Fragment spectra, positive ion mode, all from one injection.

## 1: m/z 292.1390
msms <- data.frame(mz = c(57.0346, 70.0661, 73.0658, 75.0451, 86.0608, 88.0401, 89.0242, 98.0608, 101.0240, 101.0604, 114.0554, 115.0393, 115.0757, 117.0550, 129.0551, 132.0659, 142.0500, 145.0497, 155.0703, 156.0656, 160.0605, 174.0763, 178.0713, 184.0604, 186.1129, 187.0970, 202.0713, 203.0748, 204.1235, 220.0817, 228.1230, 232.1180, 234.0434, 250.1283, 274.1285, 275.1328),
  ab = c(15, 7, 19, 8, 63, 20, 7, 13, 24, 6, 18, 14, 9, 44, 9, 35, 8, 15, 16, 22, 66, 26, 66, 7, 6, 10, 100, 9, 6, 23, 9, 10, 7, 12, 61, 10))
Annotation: Ion C12H22NO7+, likely [M+H]+ of C12H21NO7; structure open. (p = 1.00). Eluted at 114 s.
Peak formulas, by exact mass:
  57.0346 C3H5O+
  70.0661 C4H8N+
  73.0658 C4H9O+
  75.0451 C3H7O2+
  86.0608 C4H8NO+
  88.0401 C3H6NO2+
  89.0242 C3H5O3+
  98.0608 C5H8NO+
  101.0240 C4H5O3+
  101.0604 C5H9O2+
  114.0554 C5H8NO2+
  115.0393 C5H7O3+
  115.0757 C6H11O2+
  117.0550 C5H9O3+
  129.0551 C6H9O3+
  132.0659 C5H10NO3+
  142.0500 C6H8NO3+
  145.0497 C6H9O4+
  155.0703 C8H11O3+
  156.0656 C7H10NO3+
  160.0605 C6H10NO4+
  174.0763 C7H12NO4+
  178.0713 C6H12NO5+
  186.1129 C9H16NO3+
  187.0970 C9H15O4+
  202.0713 C8H12NO5+
  204.1235 C9H18NO4+
  220.0817 C8H14NO6+
  228.1230 C11H18NO4+
  232.1180 C10H18NO5+
  250.1283 C10H20NO6+
  274.1285 C12H20NO6+

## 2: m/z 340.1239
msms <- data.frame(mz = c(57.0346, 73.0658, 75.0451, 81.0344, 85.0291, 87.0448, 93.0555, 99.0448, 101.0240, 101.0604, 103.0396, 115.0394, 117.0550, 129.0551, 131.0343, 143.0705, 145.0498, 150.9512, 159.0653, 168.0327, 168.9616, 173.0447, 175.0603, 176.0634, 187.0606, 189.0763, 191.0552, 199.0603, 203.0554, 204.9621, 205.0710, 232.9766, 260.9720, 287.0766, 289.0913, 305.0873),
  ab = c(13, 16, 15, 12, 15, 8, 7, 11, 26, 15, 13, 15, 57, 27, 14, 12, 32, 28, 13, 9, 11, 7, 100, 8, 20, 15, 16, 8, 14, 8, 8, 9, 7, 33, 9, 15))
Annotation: Ion C12H22NO10+, likely [M+NH4]+ of C12H18O10; structure open. (p = 0.96). Eluted at 115 s.
Peak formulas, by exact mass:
  57.0346 C3H5O+
  73.0658 C4H9O+
  75.0451 C3H7O2+
  81.0344 C5H5O+
  85.0291 C4H5O2+
  87.0448 C4H7O2+
  93.0555 C3H9O3+
  99.0448 C5H7O2+
  101.0240 C4H5O3+
  101.0604 C5H9O2+
  103.0396 C4H7O3+
  115.0394 C5H7O3+
  117.0550 C5H9O3+
  129.0551 C6H9O3+
  131.0343 C5H7O4+
  145.0498 C6H9O4+
  159.0653 C7H11O4+
  168.9616 C2HO9+
  173.0447 C7H9O5+
  175.0603 C7H11O5+
  187.0606 C8H11O5+
  189.0763 C8H13O5+
  191.0552 C7H11O6+
  199.0603 C9H11O5+
  203.0554 C8H11O6+
  205.0710 C8H13O6+
  287.0766 C12H15O8+
  305.0873 C12H17O9+

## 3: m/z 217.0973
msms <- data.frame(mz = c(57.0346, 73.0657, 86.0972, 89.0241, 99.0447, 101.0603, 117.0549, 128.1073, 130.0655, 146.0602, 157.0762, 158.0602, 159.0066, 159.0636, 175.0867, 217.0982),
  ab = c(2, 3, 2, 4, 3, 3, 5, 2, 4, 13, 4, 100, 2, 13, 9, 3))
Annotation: The ion is C12H13N2O2+. (p = 1.00). Eluted at 118 s.
Structure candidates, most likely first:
  Bacilsubteramide A, CC(=O)NCCC1(O)C(=O)Nc2ccccc21 as [M+H-H2O]+ 0.17
  CC(=O)NCC=C1C(=O)Nc2ccccc21 as [M+H]+ (in silico) 0.03
  not listed 0.80
Peak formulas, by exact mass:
  146.0602 C9H8NO+
  157.0762 C10H9N2+
  158.0602 C10H8NO+
  175.0867 C10H11N2O+
  217.0982 C12H13N2O2+ (precursor)

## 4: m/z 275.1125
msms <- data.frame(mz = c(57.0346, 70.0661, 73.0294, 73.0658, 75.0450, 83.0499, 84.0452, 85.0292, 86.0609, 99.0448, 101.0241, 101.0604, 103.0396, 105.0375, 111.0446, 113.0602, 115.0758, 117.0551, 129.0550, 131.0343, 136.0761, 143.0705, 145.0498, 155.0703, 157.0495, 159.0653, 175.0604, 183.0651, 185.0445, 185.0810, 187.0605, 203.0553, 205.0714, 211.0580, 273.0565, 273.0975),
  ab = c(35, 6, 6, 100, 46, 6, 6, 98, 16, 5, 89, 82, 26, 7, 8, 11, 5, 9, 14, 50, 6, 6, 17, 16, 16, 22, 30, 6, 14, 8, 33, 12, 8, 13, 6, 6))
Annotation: The ion is C12H19O7+. (p = 0.92). Eluted at 120 s.
Peak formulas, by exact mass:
  57.0346 C3H5O+
  73.0294 C3H5O2+
  73.0658 C4H9O+
  75.0450 C3H7O2+
  83.0499 C5H7O+
  85.0292 C4H5O2+
  99.0448 C5H7O2+
  101.0241 C4H5O3+
  101.0604 C5H9O2+
  103.0396 C4H7O3+
  111.0446 C6H7O2+
  113.0602 C6H9O2+
  115.0758 C6H11O2+
  117.0551 C5H9O3+
  129.0550 C6H9O3+
  131.0343 C5H7O4+
  145.0498 C6H9O4+
  155.0703 C8H11O3+
  157.0495 C7H9O4+
  159.0653 C7H11O4+
  175.0604 C7H11O5+
  183.0651 C9H11O4+
  185.0445 C8H9O5+
  185.0810 C9H13O4+
  187.0605 C8H11O5+
  203.0553 C8H11O6+
  205.0714 C8H13O6+

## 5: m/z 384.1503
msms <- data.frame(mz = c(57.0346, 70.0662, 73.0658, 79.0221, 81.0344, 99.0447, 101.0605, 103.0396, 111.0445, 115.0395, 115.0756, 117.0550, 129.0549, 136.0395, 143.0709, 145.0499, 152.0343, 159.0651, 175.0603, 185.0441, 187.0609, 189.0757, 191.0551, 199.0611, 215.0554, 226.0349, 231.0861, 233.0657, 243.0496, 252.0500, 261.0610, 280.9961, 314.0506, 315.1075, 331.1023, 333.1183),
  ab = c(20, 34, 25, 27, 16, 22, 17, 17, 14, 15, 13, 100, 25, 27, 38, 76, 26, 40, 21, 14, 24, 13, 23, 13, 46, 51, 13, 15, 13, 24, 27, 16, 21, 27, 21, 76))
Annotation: The ion is C14H26NO11+. (p = 0.94). Eluted at 123 s.
Peak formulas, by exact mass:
  57.0346 C3H5O+
  73.0658 C4H9O+
  81.0344 C5H5O+
  99.0447 C5H7O2+
  101.0605 C5H9O2+
  103.0396 C4H7O3+
  111.0445 C6H7O2+
  115.0395 C5H7O3+
  115.0756 C6H11O2+
  117.0550 C5H9O3+
  129.0549 C6H9O3+
  145.0499 C6H9O4+
  152.0343 C7H6NO3+
  159.0651 C7H11O4+
  175.0603 C7H11O5+
  185.0441 C8H9O5+
  187.0609 C8H11O5+
  189.0757 C8H13O5+
  191.0551 C7H11O6+
  199.0611 C9H11O5+
  231.0861 C10H15O6+
  233.0657 C9H13O7+
  252.0500 C11H10NO6+
  331.1023 C14H19O9+

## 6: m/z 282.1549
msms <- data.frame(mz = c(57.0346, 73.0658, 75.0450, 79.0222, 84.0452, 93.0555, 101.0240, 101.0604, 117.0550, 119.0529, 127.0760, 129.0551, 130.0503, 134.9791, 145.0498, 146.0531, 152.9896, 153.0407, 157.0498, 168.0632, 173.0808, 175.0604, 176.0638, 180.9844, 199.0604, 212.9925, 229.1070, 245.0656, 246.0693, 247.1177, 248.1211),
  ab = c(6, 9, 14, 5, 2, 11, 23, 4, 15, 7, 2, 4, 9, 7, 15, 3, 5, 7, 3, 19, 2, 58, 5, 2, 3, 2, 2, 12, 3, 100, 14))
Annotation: Ion C11H24NO7+, likely [M+NH4]+ of C11H20O7; structure open. (p = 0.98). Eluted at 126 s.
Peak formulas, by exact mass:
  57.0346 C3H5O+
  73.0658 C4H9O+
  75.0450 C3H7O2+
  93.0555 C3H9O3+
  101.0240 C4H5O3+
  117.0550 C5H9O3+
  145.0498 C6H9O4+
  153.0407 C4H9O6+
  247.1177 C11H19O6+

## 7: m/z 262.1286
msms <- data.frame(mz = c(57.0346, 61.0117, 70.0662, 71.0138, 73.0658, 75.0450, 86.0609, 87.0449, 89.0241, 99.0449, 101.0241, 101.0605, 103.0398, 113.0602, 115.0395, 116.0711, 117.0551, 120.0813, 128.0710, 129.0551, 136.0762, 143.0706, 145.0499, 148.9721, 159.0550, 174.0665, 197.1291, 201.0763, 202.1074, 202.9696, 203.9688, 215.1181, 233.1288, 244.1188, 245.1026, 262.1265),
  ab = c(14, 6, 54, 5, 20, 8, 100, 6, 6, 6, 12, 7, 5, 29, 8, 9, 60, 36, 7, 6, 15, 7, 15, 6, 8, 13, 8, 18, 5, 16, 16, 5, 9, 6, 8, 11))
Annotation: The ion is C11H20NO6+. (p = 0.97). Eluted at 134 s.
Peak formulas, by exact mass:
  57.0346 C3H5O+
  70.0662 C4H8N+
  71.0138 C3H3O2+
  73.0658 C4H9O+
  75.0450 C3H7O2+
  86.0609 C4H8NO+
  87.0449 C4H7O2+
  89.0241 C3H5O3+
  99.0449 C5H7O2+
  101.0241 C4H5O3+
  101.0605 C5H9O2+
  103.0398 C4H7O3+
  113.0602 C6H9O2+
  115.0395 C5H7O3+
  116.0711 C5H10NO2+
  117.0551 C5H9O3+
  120.0813 C8H10N+
  128.0710 C6H10NO2+
  129.0551 C6H9O3+
  136.0762 C8H10NO+
  145.0499 C6H9O4+
  201.0763 C9H13O5+
  202.1074 C9H16NO4+
  244.1188 C11H18NO5+
  245.1026 C11H17O6+
  262.1265 C11H20NO6+ (precursor)

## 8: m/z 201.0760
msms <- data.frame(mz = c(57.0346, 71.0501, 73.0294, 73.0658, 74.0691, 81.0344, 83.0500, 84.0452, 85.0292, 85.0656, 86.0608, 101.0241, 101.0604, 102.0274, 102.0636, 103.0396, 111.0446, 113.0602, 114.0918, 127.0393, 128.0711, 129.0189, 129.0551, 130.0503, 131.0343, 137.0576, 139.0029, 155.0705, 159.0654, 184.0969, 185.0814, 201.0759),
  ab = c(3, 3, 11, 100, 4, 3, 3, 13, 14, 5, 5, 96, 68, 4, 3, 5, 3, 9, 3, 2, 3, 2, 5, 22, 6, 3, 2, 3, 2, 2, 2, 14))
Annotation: Best ion formula, uncertain: C9H13O5+. Possibly formed in the source. (p = 0.86) May be an in-source fragment of scan 7. Eluted at 134 s.
Peak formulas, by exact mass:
  73.0294 C3H5O2+
  73.0658 C4H9O+
  85.0292 C4H5O2+
  85.0656 C5H9O+
  101.0241 C4H5O3+
  101.0604 C5H9O2+
  103.0396 C4H7O3+
  113.0602 C6H9O2+
  129.0551 C6H9O3+
  131.0343 C5H7O4+
  201.0759 C9H13O5+ (precursor)

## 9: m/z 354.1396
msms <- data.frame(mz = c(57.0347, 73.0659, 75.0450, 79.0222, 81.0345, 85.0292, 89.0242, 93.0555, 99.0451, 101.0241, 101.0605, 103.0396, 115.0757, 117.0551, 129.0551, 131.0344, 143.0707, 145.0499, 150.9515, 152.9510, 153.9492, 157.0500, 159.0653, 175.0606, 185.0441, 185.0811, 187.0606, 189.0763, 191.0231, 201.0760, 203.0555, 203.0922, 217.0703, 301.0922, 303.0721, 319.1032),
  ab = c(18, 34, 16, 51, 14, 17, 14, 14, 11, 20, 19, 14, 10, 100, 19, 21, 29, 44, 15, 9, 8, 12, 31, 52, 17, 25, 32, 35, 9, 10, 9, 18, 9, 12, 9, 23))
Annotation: Ion C13H24NO10+, likely [M+NH4]+ of C13H20O10; structure open. (p = 0.99). Eluted at 136 s.
Peak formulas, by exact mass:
  57.0347 C3H5O+
  73.0659 C4H9O+
  75.0450 C3H7O2+
  81.0345 C5H5O+
  85.0292 C4H5O2+
  89.0242 C3H5O3+
  93.0555 C3H9O3+
  99.0451 C5H7O2+
  101.0241 C4H5O3+
  101.0605 C5H9O2+
  103.0396 C4H7O3+
  115.0757 C6H11O2+
  117.0551 C5H9O3+
  129.0551 C6H9O3+
  131.0344 C5H7O4+
  145.0499 C6H9O4+
  157.0500 C7H9O4+
  159.0653 C7H11O4+
  175.0606 C7H11O5+
  185.0441 C8H9O5+
  185.0811 C9H13O4+
  187.0606 C8H11O5+
  189.0763 C8H13O5+
  201.0760 C9H13O5+
  203.0555 C8H11O6+
  203.0922 C9H15O5+
  217.0703 C9H13O6+
  301.0922 C13H17O8+
  319.1032 C13H19O9+

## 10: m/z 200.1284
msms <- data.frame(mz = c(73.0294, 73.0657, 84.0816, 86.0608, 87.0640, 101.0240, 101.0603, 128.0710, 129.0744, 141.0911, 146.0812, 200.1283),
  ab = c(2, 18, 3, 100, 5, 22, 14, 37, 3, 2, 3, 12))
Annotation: Best ion formula, uncertain: C10H18NO3+. (p = 0.65). Eluted at 137 s.
Peak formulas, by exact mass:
  73.0657 C4H9O+
  86.0608 C4H8NO+
  101.0240 C4H5O3+
  101.0603 C5H9O2+
  128.0710 C6H10NO2+
  200.1283 C10H18NO3+ (precursor)

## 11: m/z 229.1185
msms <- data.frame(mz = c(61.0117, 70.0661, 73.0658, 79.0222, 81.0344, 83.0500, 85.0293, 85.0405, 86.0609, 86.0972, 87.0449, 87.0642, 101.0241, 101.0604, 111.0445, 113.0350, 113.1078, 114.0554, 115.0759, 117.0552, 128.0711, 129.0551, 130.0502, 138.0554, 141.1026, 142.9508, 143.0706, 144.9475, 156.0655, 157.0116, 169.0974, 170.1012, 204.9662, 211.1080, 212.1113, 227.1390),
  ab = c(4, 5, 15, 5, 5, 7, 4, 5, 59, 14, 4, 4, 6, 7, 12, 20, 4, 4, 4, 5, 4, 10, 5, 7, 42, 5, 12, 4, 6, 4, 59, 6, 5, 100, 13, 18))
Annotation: Ion C10H17N2O4+, likely [M+H]+ of C10H16N2O4; structure open. (p = 0.98). Eluted at 142 s.
Peak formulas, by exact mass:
  70.0661 C4H8N+
  73.0658 C4H9O+
  81.0344 C5H5O+
  83.0500 C5H7O+
  85.0405 C3H5N2O+
  86.0609 C4H8NO+
  86.0972 C5H12N+
  101.0241 C4H5O3+
  101.0604 C5H9O2+
  111.0445 C6H7O2+
  113.0350 C4H5N2O2+
  114.0554 C5H8NO2+
  117.0552 C5H9O3+
  128.0711 C6H10NO2+
  129.0551 C6H9O3+
  130.0502 C5H8NO3+
  138.0554 C7H8NO2+
  141.1026 C7H13N2O+
  156.0655 C7H10NO3+
  169.0974 C8H13N2O2+
  211.1080 C10H15N2O3+

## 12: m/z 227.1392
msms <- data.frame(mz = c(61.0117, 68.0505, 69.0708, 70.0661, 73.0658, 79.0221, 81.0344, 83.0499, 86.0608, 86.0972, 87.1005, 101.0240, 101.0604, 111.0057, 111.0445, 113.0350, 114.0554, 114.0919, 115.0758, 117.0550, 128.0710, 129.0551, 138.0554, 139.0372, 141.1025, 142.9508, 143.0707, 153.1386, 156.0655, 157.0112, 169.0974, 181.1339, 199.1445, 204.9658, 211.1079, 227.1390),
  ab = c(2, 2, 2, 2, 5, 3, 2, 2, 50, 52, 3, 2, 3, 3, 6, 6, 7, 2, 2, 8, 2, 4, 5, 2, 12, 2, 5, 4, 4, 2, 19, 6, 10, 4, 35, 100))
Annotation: The ion is C11H19N2O3+. (p = 1.00). Eluted at 143 s.
Peak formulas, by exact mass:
  73.0658 C4H9O+
  86.0608 C4H8NO+
  86.0972 C5H12N+
  101.0240 C4H5O3+
  101.0604 C5H9O2+
  111.0445 C6H7O2+
  113.0350 C4H5N2O2+
  114.0554 C5H8NO2+
  115.0758 C6H11O2+
  117.0550 C5H9O3+
  128.0710 C6H10NO2+
  129.0551 C6H9O3+
  138.0554 C7H8NO2+
  141.1025 C7H13N2O+
  153.1386 C9H17N2+
  156.0655 C7H10NO3+
  169.0974 C8H13N2O2+
  181.1339 C10H17N2O+
  199.1445 C10H19N2O2+
  211.1079 C10H15N2O3+
  227.1390 C11H19N2O3+ (precursor)

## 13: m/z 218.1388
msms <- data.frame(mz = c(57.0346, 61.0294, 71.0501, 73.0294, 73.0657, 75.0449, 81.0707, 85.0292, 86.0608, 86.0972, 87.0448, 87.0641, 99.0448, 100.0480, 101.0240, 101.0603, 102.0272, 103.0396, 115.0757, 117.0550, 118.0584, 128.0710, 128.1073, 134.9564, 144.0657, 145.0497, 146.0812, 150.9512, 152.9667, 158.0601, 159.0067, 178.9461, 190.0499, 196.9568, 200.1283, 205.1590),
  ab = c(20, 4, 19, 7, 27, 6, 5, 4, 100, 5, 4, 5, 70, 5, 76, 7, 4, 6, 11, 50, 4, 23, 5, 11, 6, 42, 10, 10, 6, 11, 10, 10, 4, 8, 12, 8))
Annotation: The ion is C10H20NO4+. (p = 1.00). Eluted at 143 s.
Peak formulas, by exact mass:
  57.0346 C3H5O+
  61.0294 C2H5O2+
  71.0501 C4H7O+
  73.0294 C3H5O2+
  73.0657 C4H9O+
  75.0449 C3H7O2+
  81.0707 C6H9+
  86.0608 C4H8NO+
  86.0972 C5H12N+
  99.0448 C5H7O2+
  101.0240 C4H5O3+
  101.0603 C5H9O2+
  103.0396 C4H7O3+
  115.0757 C6H11O2+
  117.0550 C5H9O3+
  128.0710 C6H10NO2+
  128.1073 C7H14NO+
  144.0657 C6H10NO3+
  145.0497 C6H9O4+
  146.0812 C6H12NO3+
  200.1283 C10H18NO3+

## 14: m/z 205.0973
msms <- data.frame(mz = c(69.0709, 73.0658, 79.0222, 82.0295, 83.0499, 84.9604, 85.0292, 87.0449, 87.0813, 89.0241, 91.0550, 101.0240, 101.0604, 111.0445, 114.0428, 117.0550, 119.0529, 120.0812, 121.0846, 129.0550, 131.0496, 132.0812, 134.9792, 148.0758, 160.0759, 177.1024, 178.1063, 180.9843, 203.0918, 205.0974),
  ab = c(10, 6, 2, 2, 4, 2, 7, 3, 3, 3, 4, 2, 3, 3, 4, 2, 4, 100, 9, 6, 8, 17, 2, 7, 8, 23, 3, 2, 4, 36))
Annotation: The ion is C11H13N2O2+. Likely class: Carboxylic acids and derivatives. (p = 1.00). Eluted at 144 s.
Peak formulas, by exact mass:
  69.0709 C5H9+
  73.0658 C4H9O+
  85.0292 C4H5O2+
  120.0812 C8H10N+
  131.0496 C9H7O+
  132.0812 C9H10N+
  148.0758 C9H10NO+
  160.0759 C10H10NO+
  177.1024 C10H13N2O+

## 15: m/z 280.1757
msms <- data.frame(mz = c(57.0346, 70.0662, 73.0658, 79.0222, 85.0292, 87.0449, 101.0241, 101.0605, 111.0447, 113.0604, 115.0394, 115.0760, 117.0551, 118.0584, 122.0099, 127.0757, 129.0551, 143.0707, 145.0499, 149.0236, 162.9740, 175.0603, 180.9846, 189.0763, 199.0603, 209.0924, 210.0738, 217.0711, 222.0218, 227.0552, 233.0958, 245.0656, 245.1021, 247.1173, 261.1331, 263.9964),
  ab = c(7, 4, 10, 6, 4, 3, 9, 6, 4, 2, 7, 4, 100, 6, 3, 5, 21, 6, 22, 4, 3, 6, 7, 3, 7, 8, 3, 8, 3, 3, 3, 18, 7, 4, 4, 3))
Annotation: Ion C12H26NO6+, likely [M+NH4]+ of C12H22O6; structure open. (p = 0.94). Eluted at 149 s.
Peak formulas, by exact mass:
  57.0346 C3H5O+
  73.0658 C4H9O+
  101.0241 C4H5O3+
  101.0605 C5H9O2+
  111.0447 C6H7O2+
  115.0394 C5H7O3+
  115.0760 C6H11O2+
  117.0551 C5H9O3+
  127.0757 C7H11O2+
  129.0551 C6H9O3+
  145.0499 C6H9O4+

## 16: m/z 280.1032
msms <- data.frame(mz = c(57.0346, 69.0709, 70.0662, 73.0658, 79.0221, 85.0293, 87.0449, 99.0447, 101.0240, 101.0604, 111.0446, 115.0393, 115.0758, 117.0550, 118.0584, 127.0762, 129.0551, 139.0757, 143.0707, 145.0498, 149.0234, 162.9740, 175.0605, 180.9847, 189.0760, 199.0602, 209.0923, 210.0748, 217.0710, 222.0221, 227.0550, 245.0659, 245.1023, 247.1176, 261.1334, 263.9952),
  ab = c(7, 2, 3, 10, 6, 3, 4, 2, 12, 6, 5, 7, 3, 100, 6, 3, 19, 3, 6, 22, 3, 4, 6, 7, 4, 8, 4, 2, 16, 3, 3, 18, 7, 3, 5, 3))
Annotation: Ion C10H18NO8+, likely [M+NH4]+ of C10H14O8; structure open. (p = 0.97). Eluted at 151 s.
Peak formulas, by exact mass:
  57.0346 C3H5O+
  73.0658 C4H9O+
  87.0449 C4H7O2+
  101.0240 C4H5O3+
  101.0604 C5H9O2+
  111.0446 C6H7O2+
  115.0393 C5H7O3+
  117.0550 C5H9O3+
  129.0551 C6H9O3+
  145.0498 C6H9O4+
  175.0605 C7H11O5+
  199.0602 C9H11O5+
  217.0710 C9H13O6+
  245.0659 C10H13O7+

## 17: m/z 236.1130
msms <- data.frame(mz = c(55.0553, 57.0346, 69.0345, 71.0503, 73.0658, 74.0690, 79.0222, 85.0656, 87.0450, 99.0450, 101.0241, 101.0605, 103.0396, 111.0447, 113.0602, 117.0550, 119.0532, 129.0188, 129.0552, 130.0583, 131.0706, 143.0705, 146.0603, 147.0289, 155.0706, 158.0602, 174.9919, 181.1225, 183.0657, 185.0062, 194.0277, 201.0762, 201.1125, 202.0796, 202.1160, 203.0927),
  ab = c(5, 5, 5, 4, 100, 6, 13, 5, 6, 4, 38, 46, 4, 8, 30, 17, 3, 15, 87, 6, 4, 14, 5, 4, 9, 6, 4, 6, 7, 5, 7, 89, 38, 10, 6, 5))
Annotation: Ion C9H18NO6+, likely [M+NH4]+ of C9H14O6; structure open. (p = 0.99). Eluted at 154 s.
Peak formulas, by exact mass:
  55.0553 C4H7+
  57.0346 C3H5O+
  69.0345 C4H5O+
  73.0658 C4H9O+
  85.0656 C5H9O+
  87.0450 C4H7O2+
  101.0241 C4H5O3+
  101.0605 C5H9O2+
  111.0447 C6H7O2+
  113.0602 C6H9O2+
  117.0550 C5H9O3+
  129.0188 C5H5O4+
  129.0552 C6H9O3+
  131.0706 C6H11O3+
  155.0706 C8H11O3+
  183.0657 C9H11O4+
  201.0762 C9H13O5+

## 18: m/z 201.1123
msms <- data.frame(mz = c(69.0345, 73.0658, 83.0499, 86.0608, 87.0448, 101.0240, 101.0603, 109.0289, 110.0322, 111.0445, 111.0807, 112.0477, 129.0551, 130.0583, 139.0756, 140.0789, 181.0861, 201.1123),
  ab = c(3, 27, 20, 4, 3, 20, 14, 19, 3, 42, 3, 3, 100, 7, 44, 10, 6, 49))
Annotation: The ion is C10H17O4+. (p = 0.97). Eluted at 154 s.
Structure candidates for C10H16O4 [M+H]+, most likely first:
  1,6-dioxacyclododecane-7,12-dione, O=C1CCCCC(=O)OCCCCO1 0.10
  not listed 0.90
Peak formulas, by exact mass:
  73.0658 C4H9O+
  83.0499 C5H7O+
  101.0240 C4H5O3+
  101.0603 C5H9O2+
  109.0289 C6H5O2+
  111.0445 C6H7O2+
  129.0551 C6H9O3+
  139.0756 C8H11O2+
  201.1123 C10H17O4+ (precursor)

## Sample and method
Species: Fusarium fujikuroi
MS platform: Q Exactive
Study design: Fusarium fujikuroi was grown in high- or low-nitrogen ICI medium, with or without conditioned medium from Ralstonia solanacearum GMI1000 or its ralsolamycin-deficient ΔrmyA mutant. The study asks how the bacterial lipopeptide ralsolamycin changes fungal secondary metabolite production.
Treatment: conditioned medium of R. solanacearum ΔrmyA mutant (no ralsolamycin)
Material: culture extract
Medium: high-nitrogen ICI medium (60 mM NH4NO3)
Dataset: Fusarium
